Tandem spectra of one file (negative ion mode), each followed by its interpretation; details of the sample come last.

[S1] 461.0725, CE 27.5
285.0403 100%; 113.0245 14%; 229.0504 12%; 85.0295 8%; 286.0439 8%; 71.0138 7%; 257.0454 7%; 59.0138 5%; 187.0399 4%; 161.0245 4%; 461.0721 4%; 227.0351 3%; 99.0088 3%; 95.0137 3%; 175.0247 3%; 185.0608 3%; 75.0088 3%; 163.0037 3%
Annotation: [M-H]-, C21H18O12, O=C(O)C1OC(Oc2c(-c3ccc(O)cc3)oc3cc(O)cc(O)c3c2=O)C(O)C(O)C1O, Kaempferol 3-glucuronide [level 2] Regioisomers cannot be ruled out by MS2. Belongs to Flavonoids.
Peaks: m/z 461.0721 precursor; m/z 285.0403 C15H9O6- (C6H8O6 lost); m/z 257.0454 C14H9O5-; m/z 229.0504 C13H9O4-; m/z 227.0351 C13H7O4-; m/z 187.0399 C11H7O3-; m/z 185.0608 C12H9O2-; m/z 175.0247 C6H7O6-; m/z 113.0245 C5H5O3-; m/z 99.0088 C4H3O3-; m/z 95.0137 C5H3O2-; m/z 85.0295 C4H5O2-; m/z 75.0088 C2H3O3-; m/z 71.0138 C3H3O2-; m/z 59.0138 C2H3O2-

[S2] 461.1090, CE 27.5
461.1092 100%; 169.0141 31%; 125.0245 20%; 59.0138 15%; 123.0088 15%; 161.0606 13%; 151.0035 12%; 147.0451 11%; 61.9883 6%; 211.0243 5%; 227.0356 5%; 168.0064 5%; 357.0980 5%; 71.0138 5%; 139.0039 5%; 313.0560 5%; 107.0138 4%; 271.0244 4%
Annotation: C22H22O11, [M-H]-: [(2S,3R,4S,5S,6R)-3,4,5-trihydroxy-6-[[(E)-3-phenylprop-2-enoyl]oxymethyl]oxan-2-yl] 3,4,5-trihydroxybenzoate or an isomer (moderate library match). O=C(C=Cc1ccccc1)OCC1OC(OC(=O)c2cc(O)c(O)c(O)c2)C(O)C(O)C1O. Belongs to Phenylpropanoids and polyketides > Tannins.
Peaks: m/z 461.1092 precursor; m/z 313.0560 C13H13O9- (C9H8O2 lost); m/z 211.0243 C9H7O6-; m/z 169.0141 C7H5O5-; m/z 168.0064 C7H4O5-•; m/z 161.0606 C10H9O2-; m/z 147.0451 C9H7O2-; m/z 125.0245 C6H5O3-; m/z 71.0138 C3H3O2-; m/z 59.0138 C2H3O2-

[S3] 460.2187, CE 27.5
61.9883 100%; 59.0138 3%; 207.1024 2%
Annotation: Tentative composition C21H34NO10-. (p = 0.53).

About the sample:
Source given for the study: Nyssa sinensis
MS platform: Q Exactive
Study: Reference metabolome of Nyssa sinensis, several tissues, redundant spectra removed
